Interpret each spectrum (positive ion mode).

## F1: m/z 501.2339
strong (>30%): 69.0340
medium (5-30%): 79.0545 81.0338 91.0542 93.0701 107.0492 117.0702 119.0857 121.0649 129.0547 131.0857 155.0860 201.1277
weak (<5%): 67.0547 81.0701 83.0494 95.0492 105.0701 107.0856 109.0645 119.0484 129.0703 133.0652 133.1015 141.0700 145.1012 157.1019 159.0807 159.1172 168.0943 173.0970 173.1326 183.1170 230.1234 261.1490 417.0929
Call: Formula only (level 4): ion C24H37O11+; adduct uncertain. Observed at 3.6 min.
Assigned peaks: m/z 69.0340 C4H5O+ | m/z 79.0545 C6H7+ | m/z 81.0338 C5H5O+ | m/z 81.0701 C6H9+ | m/z 91.0542 C7H7+ | m/z 93.0701 C7H9+ | m/z 95.0492 C6H7O+ | m/z 107.0492 C7H7O+ | m/z 117.0702 C9H9+ | m/z 119.0857 C9H11+ | m/z 121.0649 C8H9O+ | m/z 129.0547 C6H9O3+ | m/z 129.0703 C10H9+ | m/z 131.0857 C10H11+ | m/z 133.1015 C10H13+ | m/z 141.0700 C11H9+ | m/z 155.0860 C12H11+ | m/z 159.0807 C11H11O+ | m/z 183.1170 C14H15+ | m/z 201.1277 C14H17O+ | m/z 261.1490 C16H21O3+

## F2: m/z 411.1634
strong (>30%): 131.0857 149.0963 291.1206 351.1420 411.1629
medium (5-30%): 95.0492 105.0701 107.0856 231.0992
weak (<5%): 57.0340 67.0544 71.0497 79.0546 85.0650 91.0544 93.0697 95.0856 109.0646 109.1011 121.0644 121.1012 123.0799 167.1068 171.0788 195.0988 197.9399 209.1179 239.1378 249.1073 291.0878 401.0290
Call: Ion C18H28NaO9+, likely [M+Na]+ of C18H28O9; structure open. (p = 0.98). Observed at 3.6 min.
Assigned peaks: m/z 79.0546 C6H7+ | m/z 91.0544 C7H7+ | m/z 93.0697 C7H9+ | m/z 95.0492 C6H7O+ | m/z 105.0701 C8H9+ | m/z 107.0856 C8H11+ | m/z 131.0857 C10H11+ | m/z 149.0963 C10H13O+ | m/z 209.1179 C12H17O3+ | m/z 231.0992 C12H16NaO3+ | m/z 291.1206 C14H20NaO5+ | m/z 351.1420 C16H24NaO7+ (loss of C2H4O2) | m/z 411.1629 precursor
Chance of each structure for C18H28O9 [M+Na]+: 0.19 CC(=O)OCC(OC(C)=O)C1(C)CCC(C(C)(COC(C)=O)OC(C)=O)O1 | 0.03 CC(=O)OCC(C)C(OC(C)=O)C1OC(OC(C)=O)CC(OC(C)=O)C1C | 0.03 CC(=O)OC(C)CC(CC(CC(CC=O)OC(C)=O)OC(C)=O)OC(C)=O (in silico) | 0.75 something else

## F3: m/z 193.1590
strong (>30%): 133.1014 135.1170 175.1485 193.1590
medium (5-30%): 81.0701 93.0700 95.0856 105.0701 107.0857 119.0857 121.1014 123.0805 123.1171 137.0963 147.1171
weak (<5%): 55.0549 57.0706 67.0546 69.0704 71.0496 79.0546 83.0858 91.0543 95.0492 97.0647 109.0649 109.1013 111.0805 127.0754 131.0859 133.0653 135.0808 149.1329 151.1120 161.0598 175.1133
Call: Ion C13H21O+, likely [M+H]+ of C13H20O; structure open. (p = 0.79). Observed at 3.6 min.
Assigned peaks: m/z 71.0496 C4H7O+ | m/z 81.0701 C6H9+ | m/z 93.0700 C7H9+ | m/z 95.0856 C7H11+ (loss of C6H10O) | m/z 105.0701 C8H9+ (loss of C5H12O) | m/z 107.0857 C8H11+ (loss of C5H10O) | m/z 109.1013 C8H13+ (loss of C5H8O) | m/z 111.0805 C7H11O+ (loss of C6H10) | m/z 119.0857 C9H11+ (loss of C4H10O) | m/z 121.1014 C9H13+ (loss of C4H8O) | m/z 123.0805 C8H11O+ (loss of C5H10) | m/z 123.1171 C9H15+ (loss of C4H6O) | m/z 133.1014 C10H13+ (loss of C3H8O) | m/z 135.1170 C10H15+ (loss of C3H6O) | m/z 137.0963 C9H13O+ (loss of C4H8) | m/z 147.1171 C11H15+ (loss of C2H6O) | m/z 151.1120 C10H15O+ (loss of C3H6) | m/z 175.1485 C13H19+ (loss of H2O) | m/z 193.1590 precursor
Chance of each structure for C13H20O [M+H]+: 0.10 Ionone, CC(=O)C=CC1C(C)=CCCC1(C)C | 0.05 1-(3-methyl-6-prop-1-en-2-ylcyclohex-2-en-1-yl)propan-2-one, C=C(C)C1CCC(C)=CC1CC(C)=O | 0.04 pseudoionone, CC(=O)C=CC=C(C)CCC=C(C)C | 0.81 something else

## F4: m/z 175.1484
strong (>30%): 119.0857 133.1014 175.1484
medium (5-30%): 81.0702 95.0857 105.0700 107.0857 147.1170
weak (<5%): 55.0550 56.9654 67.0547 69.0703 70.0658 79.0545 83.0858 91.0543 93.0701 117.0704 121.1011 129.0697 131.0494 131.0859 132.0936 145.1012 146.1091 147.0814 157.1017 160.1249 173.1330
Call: The ion is C13H19+. May be an in-source fragment. (p = 1.00). Observed at 3.6 min.
Assigned peaks: m/z 69.0703 C5H9+ | m/z 81.0702 C6H9+ (loss of C7H10) | m/z 91.0543 C7H7+ (loss of C6H12) | m/z 93.0701 C7H9+ (loss of C6H10) | m/z 95.0857 C7H11+ (loss of C6H8) | m/z 105.0700 C8H9+ (loss of C5H10) | m/z 107.0857 C8H11+ (loss of C5H8) | m/z 119.0857 C9H11+ (loss of C4H8) | m/z 131.0859 C10H11+ (loss of C3H8) | m/z 133.1014 C10H13+ (loss of C3H6) | m/z 147.1170 C11H15+ (loss of C2H4) | m/z 175.1484 precursor

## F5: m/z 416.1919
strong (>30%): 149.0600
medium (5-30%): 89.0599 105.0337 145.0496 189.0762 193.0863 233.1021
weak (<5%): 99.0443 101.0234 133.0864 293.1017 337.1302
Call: Ion C19H30NO9+, likely [M+NH4]+ of C19H26O9; structure open. (p = 0.99). Observed at 3.7 min.
Assigned peaks: m/z 89.0599 C4H9O2+ | m/z 99.0443 C5H7O2+ | m/z 105.0337 C7H5O+ | m/z 145.0496 C6H9O4+ | m/z 149.0600 C9H9O2+ | m/z 189.0762 C8H13O5+ | m/z 193.0863 C11H13O3+ | m/z 233.1021 C10H17O6+
Chance of each structure for C19H26O9 [M+NH4]+: 0.21 O=C(CCC(=O)OCCOCCOC(=O)c1ccccc1)OCCOCCO (in silico) | 0.79 something else

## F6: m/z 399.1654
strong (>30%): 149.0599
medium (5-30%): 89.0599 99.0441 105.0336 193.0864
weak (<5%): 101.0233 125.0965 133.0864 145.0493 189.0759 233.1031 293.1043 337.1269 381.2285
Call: Ion C19H27O9+, likely [M+H]+ of C19H26O9; structure open. (p = 0.97). Observed at 3.7 min.
Assigned peaks: m/z 89.0599 C4H9O2+ | m/z 99.0441 C5H7O2+ | m/z 105.0336 C7H5O+ | m/z 145.0493 C6H9O4+ | m/z 149.0599 C9H9O2+ | m/z 193.0864 C11H13O3+ | m/z 233.1031 C10H17O6+
Chance of each structure for C19H26O9 [M+H]+: 0.13 O=C(CCC(=O)OCCOCCOC(=O)c1ccccc1)OCCOCCO (in silico) | 0.03 O=C(O)CCC(=O)OCCOCCOCCOCCOC(=O)c1ccccc1 (in silico) | 0.84 something else

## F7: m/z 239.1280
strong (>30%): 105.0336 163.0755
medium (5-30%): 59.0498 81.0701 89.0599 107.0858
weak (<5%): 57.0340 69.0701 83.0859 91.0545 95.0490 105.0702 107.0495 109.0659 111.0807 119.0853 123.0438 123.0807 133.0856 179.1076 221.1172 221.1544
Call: Ion C13H19O4+, likely [M+H]+ of C13H18O4; structure open. Likely class: Benzene and substituted derivatives. (p = 0.95). Observed at 3.7 min.
Assigned peaks: m/z 59.0498 C3H7O+ | m/z 81.0701 C6H9+ | m/z 89.0599 C4H9O2+ | m/z 95.0490 C6H7O+ | m/z 105.0336 C7H5O+ | m/z 107.0858 C8H11+ | m/z 123.0807 C8H11O+ | m/z 163.0755 C10H11O2+ (loss of C3H8O2)

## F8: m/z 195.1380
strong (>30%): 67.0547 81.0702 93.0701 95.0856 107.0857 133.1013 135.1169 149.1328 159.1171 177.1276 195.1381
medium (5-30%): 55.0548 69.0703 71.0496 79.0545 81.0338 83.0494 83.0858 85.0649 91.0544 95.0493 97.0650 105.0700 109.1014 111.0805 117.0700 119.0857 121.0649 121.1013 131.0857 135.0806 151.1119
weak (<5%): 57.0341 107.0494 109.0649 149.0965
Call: The ion is C12H19O2+. (p = 1.00). Observed at 3.8 min.
Assigned peaks: m/z 55.0548 C4H7+ | m/z 67.0547 C5H7+ | m/z 69.0703 C5H9+ | m/z 71.0496 C4H7O+ | m/z 79.0545 C6H7+ | m/z 81.0338 C5H5O+ | m/z 81.0702 C6H9+ | m/z 83.0494 C5H7O+ | m/z 83.0858 C6H11+ | m/z 85.0649 C5H9O+ | m/z 91.0544 C7H7+ | m/z 93.0701 C7H9+ | m/z 95.0493 C6H7O+ | m/z 95.0856 C7H11+ | m/z 97.0650 C6H9O+ (loss of C6H10O) | m/z 105.0700 C8H9+ (loss of C4H10O2) | m/z 107.0494 C7H7O+ (loss of C5H12O) | m/z 107.0857 C8H11+ (loss of C4H8O2) | m/z 109.0649 C7H9O+ (loss of C5H10O) | m/z 109.1014 C8H13+ (loss of C4H6O2) | m/z 111.0805 C7H11O+ (loss of C5H8O) | m/z 117.0700 C9H9+ (loss of C3H10O2) | m/z 119.0857 C9H11+ (loss of C3H8O2) | m/z 121.0649 C8H9O+ (loss of C4H10O) | m/z 121.1013 C9H13+ (loss of C3H6O2) | m/z 131.0857 C10H11+ (loss of C2H8O2) | m/z 133.1013 C10H13+ (loss of C2H6O2) | m/z 135.0806 C9H11O+ (loss of C3H8O) | m/z 135.1169 C10H15+ (loss of C2H4O2) | m/z 149.1328 C11H17+ (loss of CH2O2) | m/z 151.1119 C10H15O+ (loss of C2H4O) | m/z 159.1171 C12H15+ (loss of 2 H2O) | m/z 177.1276 C12H17O+ (loss of H2O) | m/z 195.1381 precursor

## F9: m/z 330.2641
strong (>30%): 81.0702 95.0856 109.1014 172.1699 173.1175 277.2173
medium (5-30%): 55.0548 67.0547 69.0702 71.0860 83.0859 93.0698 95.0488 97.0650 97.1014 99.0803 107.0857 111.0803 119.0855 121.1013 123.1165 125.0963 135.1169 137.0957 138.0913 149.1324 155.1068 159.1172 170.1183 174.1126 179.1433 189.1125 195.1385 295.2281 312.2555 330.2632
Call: The ion is C18H36NO4+. (p = 1.00). Observed at 3.8 min.
Assigned peaks: m/z 55.0548 C4H7+ | m/z 67.0547 C5H7+ | m/z 69.0702 C5H9+ | m/z 71.0860 C5H11+ | m/z 81.0702 C6H9+ | m/z 83.0859 C6H11+ | m/z 93.0698 C7H9+ | m/z 95.0488 C6H7O+ | m/z 95.0856 C7H11+ | m/z 97.0650 C6H9O+ | m/z 97.1014 C7H13+ | m/z 99.0803 C6H11O+ | m/z 107.0857 C8H11+ | m/z 109.1014 C8H13+ | m/z 111.0803 C7H11O+ | m/z 119.0855 C9H11+ | m/z 121.1013 C9H13+ | m/z 123.1165 C9H15+ | m/z 125.0963 C8H13O+ | m/z 135.1169 C10H15+ | m/z 137.0957 C9H13O+ | m/z 149.1324 C11H17+ | m/z 155.1068 C9H15O2+ | m/z 159.1172 C12H15+ | m/z 170.1183 C9H16NO2+ | m/z 172.1699 C10H22NO+ | m/z 173.1175 C9H17O3+ | m/z 174.1126 C8H16NO3+ | m/z 179.1433 C12H19O+ | m/z 189.1125 C9H17O4+ | m/z 277.2173 C18H29O2+ (loss of 2 H2O + NH3) | m/z 295.2281 C18H31O3+ (loss of H2O + NH3) | m/z 330.2632 precursor

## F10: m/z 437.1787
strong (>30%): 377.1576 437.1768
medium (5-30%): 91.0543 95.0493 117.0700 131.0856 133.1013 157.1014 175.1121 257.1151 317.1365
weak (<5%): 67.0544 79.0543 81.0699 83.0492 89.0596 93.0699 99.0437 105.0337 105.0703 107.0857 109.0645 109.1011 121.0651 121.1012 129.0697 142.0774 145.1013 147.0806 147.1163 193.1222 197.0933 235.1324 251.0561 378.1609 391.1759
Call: Ion C20H30NaO9+, likely [M+Na]+ of C20H30O9; structure open. Likely class: Carboxylic acids and derivatives. (p = 0.99). Observed at 3.9 min.
Assigned peaks: m/z 91.0543 C7H7+ | m/z 95.0493 C6H7O+ | m/z 105.0703 C8H9+ | m/z 117.0700 C9H9+ | m/z 129.0697 C10H9+ | m/z 131.0856 C10H11+ | m/z 133.1013 C10H13+ | m/z 147.1163 C11H15+ | m/z 157.1014 C12H13+ | m/z 175.1121 C12H15O+ | m/z 197.0933 C12H14NaO+ | m/z 235.1324 C14H19O3+ | m/z 257.1151 C14H18NaO3+ | m/z 317.1365 C16H22NaO5+ | m/z 377.1576 C18H26NaO7+ (loss of C2H4O2) | m/z 437.1768 precursor

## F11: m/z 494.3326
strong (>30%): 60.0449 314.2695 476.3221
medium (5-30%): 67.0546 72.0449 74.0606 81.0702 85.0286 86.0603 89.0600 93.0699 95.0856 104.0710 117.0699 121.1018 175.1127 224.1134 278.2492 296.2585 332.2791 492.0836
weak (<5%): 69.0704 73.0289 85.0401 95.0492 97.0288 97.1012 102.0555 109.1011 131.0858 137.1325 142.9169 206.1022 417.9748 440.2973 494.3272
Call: Ion C24H48NO9+, likely [M+H]+ of C24H47NO9; structure open. (p = 0.72). Observed at 3.9 min.
Assigned peaks: m/z 60.0449 C2H6NO+ | m/z 67.0546 C5H7+ | m/z 69.0704 C5H9+ | m/z 72.0449 C3H6NO+ | m/z 73.0289 C3H5O2+ | m/z 74.0606 C3H8NO+ | m/z 81.0702 C6H9+ | m/z 85.0286 C4H5O2+ | m/z 86.0603 C4H8NO+ | m/z 89.0600 C4H9O2+ | m/z 93.0699 C7H9+ | m/z 95.0856 C7H11+ | m/z 97.1012 C7H13+ | m/z 102.0555 C4H8NO2+ | m/z 104.0710 C4H10NO2+ | m/z 109.1011 C8H13+ | m/z 117.0699 C9H9+ | m/z 121.1018 C9H13+ | m/z 131.0858 C10H11+ | m/z 137.1325 C10H17+ | m/z 175.1127 C12H15O+ | m/z 206.1022 C8H16NO5+ | m/z 224.1134 C8H18NO6+ | m/z 296.2585 C18H34NO2+ | m/z 314.2695 C18H36NO3+ | m/z 332.2791 C18H38NO4+ | m/z 476.3221 C24H46NO8+ (loss of H2O)

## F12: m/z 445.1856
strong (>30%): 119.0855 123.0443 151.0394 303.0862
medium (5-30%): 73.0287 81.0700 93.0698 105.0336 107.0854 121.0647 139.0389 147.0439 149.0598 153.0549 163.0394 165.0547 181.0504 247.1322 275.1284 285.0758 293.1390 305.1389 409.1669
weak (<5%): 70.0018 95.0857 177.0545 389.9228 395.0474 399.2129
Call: The ion is C24H29O8+. (p = 0.97). Observed at 3.9 min.
Assigned peaks: m/z 73.0287 C3H5O2+ | m/z 81.0700 C6H9+ | m/z 93.0698 C7H9+ | m/z 105.0336 C7H5O+ | m/z 107.0854 C8H11+ | m/z 119.0855 C9H11+ | m/z 121.0647 C8H9O+ | m/z 123.0443 C7H7O2+ | m/z 139.0389 C7H7O3+ | m/z 147.0439 C9H7O2+ | m/z 149.0598 C9H9O2+ | m/z 151.0394 C8H7O3+ | m/z 153.0549 C8H9O3+ | m/z 163.0394 C9H7O3+ | m/z 165.0547 C9H9O3+ | m/z 177.0545 C10H9O3+ | m/z 181.0504 C9H9O4+ | m/z 275.1284 C16H19O4+ | m/z 285.0758 C16H13O5+ | m/z 293.1390 C16H21O5+ | m/z 303.0862 C16H15O6+ | m/z 305.1389 C17H21O5+

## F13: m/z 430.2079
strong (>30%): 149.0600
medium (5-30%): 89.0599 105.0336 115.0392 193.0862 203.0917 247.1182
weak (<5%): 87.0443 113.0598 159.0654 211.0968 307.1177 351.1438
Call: Ion C20H32NO9+, likely [M+NH4]+ of C20H28O9; structure open. Likely class: Benzene and substituted derivatives. (p = 0.95). Observed at 3.9 min.
Assigned peaks: m/z 89.0599 C4H9O2+ | m/z 105.0336 C7H5O+ | m/z 113.0598 C6H9O2+ | m/z 115.0392 C5H7O3+ | m/z 149.0600 C9H9O2+ | m/z 193.0862 C11H13O3+ | m/z 203.0917 C9H15O5+ | m/z 247.1182 C11H19O6+
Chance of each structure for C20H28O9 [M+NH4]+: 0.12 O=C(CCCC(=O)OCCOCCOC(=O)c1ccccc1)OCCOCCO (in silico) | 0.88 something else

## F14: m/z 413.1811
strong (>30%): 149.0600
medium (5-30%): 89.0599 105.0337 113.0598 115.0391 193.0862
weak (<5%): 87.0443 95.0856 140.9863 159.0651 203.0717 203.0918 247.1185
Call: Ion C20H29O9+, likely [M+H]+ of C20H28O9; structure open. (p = 0.82). Observed at 3.9 min.
Assigned peaks: m/z 89.0599 C4H9O2+ | m/z 105.0337 C7H5O+ | m/z 113.0598 C6H9O2+ | m/z 115.0391 C5H7O3+ | m/z 149.0600 C9H9O2+ | m/z 193.0862 C11H13O3+

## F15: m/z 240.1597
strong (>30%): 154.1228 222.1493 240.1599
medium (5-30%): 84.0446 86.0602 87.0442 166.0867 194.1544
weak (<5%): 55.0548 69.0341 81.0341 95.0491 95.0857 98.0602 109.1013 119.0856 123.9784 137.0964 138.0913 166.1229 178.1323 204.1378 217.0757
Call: Ion C13H22NO3+, likely [M+H]+ of C13H21NO3; structure open. (p = 0.79). Observed at 3.9 min.
Assigned peaks: m/z 84.0446 C4H6NO+ | m/z 86.0602 C4H8NO+ | m/z 87.0442 C4H7O2+ | m/z 98.0602 C5H8NO+ | m/z 109.1013 C8H13+ | m/z 137.0964 C9H13O+ | m/z 154.1228 C9H16NO+ (loss of C4H6O2) | m/z 166.0867 C9H12NO2+ (loss of C4H10O) | m/z 194.1544 C12H20NO+ (loss of CH2O2) | m/z 222.1493 C13H20NO2+ (loss of H2O) | m/z 240.1599 precursor

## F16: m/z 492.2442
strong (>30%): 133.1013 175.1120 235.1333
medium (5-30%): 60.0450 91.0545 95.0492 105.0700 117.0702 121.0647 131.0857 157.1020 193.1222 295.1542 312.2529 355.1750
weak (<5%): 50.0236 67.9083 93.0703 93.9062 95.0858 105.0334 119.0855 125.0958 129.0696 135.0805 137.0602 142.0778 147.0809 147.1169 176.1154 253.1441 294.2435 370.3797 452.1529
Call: Best ion formula, uncertain: C22H38NO11+. (p = 0.81). Observed at 4.0 min.
Assigned peaks: m/z 91.0545 C7H7+ | m/z 95.0492 C6H7O+ | m/z 105.0700 C8H9+ | m/z 117.0702 C9H9+ | m/z 119.0855 C9H11+ | m/z 121.0647 C8H9O+ | m/z 131.0857 C10H11+ | m/z 133.1013 C10H13+ | m/z 147.0809 C10H11O+ | m/z 157.1020 C12H13+ | m/z 175.1120 C12H15O+ | m/z 193.1222 C12H17O2+ | m/z 235.1333 C14H19O3+ | m/z 294.2435 C18H32NO2+ | m/z 295.1542 C16H23O5+ | m/z 312.2529 C18H34NO3+ | m/z 355.1750 C18H27O7+

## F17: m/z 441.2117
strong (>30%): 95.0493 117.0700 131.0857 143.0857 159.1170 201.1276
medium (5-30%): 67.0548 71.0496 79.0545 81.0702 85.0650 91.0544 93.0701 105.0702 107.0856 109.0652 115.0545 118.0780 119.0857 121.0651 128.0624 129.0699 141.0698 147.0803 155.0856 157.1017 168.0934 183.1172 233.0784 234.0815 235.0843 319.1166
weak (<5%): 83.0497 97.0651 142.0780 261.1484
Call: Ion C22H33O9+, likely [M+H]+ of C22H32O9; structure open. (p = 0.86). Observed at 4.1 min.
Assigned peaks: m/z 67.0548 C5H7+ | m/z 71.0496 C4H7O+ | m/z 79.0545 C6H7+ | m/z 81.0702 C6H9+ | m/z 83.0497 C5H7O+ | m/z 85.0650 C5H9O+ | m/z 91.0544 C7H7+ | m/z 93.0701 C7H9+ | m/z 95.0493 C6H7O+ | m/z 97.0651 C6H9O+ | m/z 105.0702 C8H9+ | m/z 107.0856 C8H11+ | m/z 109.0652 C7H9O+ | m/z 115.0545 C9H7+ | m/z 117.0700 C9H9+ | m/z 118.0780 C9H10+• | m/z 119.0857 C9H11+ | m/z 121.0651 C8H9O+ | m/z 128.0624 C10H8+• | m/z 129.0699 C10H9+ | m/z 131.0857 C10H11+ | m/z 141.0698 C11H9+ | m/z 143.0857 C11H11+ | m/z 147.0803 C10H11O+ | m/z 155.0856 C12H11+ | m/z 157.1017 C12H13+ | m/z 159.1170 C12H15+ | m/z 183.1172 C14H15+ | m/z 201.1276 C14H17O+ | m/z 261.1484 C16H21O3+

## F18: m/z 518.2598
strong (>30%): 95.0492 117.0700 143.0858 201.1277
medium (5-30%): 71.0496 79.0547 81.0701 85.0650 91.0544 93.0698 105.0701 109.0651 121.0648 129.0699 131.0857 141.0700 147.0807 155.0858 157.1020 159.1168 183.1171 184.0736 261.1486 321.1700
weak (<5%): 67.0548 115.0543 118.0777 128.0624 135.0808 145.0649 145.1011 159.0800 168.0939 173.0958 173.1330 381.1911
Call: Ion C24H40NO11+, likely [M+NH4]+ of C24H36O11; structure open. (p = 0.95). Observed at 4.1 min.
Assigned peaks: m/z 71.0496 C4H7O+ | m/z 79.0547 C6H7+ | m/z 81.0701 C6H9+ | m/z 85.0650 C5H9O+ | m/z 91.0544 C7H7+ | m/z 93.0698 C7H9+ | m/z 95.0492 C6H7O+ | m/z 105.0701 C8H9+ | m/z 109.0651 C7H9O+ | m/z 117.0700 C9H9+ | m/z 121.0648 C8H9O+ | m/z 129.0699 C10H9+ | m/z 131.0857 C10H11+ | m/z 135.0808 C9H11O+ | m/z 141.0700 C11H9+ | m/z 143.0858 C11H11+ | m/z 147.0807 C10H11O+ | m/z 155.0858 C12H11+ | m/z 157.1020 C12H13+ | m/z 159.0800 C11H11O+ | m/z 159.1168 C12H15+ | m/z 173.0958 C12H13O+ | m/z 183.1171 C14H15+ | m/z 184.0736 C9H12O4+• | m/z 201.1277 C14H17O+ | m/z 261.1486 C16H21O3+ | m/z 321.1700 C18H25O5+

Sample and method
Organism or sample type: Homo sapiens
Instrument: Q Exactive
Clinical group: Staphylococcus aureus device infection
Material: skin swab
Method: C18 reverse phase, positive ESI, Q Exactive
Treatment: bacteriophage therapy with antibiotics
Time: day 10
Extract: ethanol-water (1:1)
Title: Bacteriophage
Tags: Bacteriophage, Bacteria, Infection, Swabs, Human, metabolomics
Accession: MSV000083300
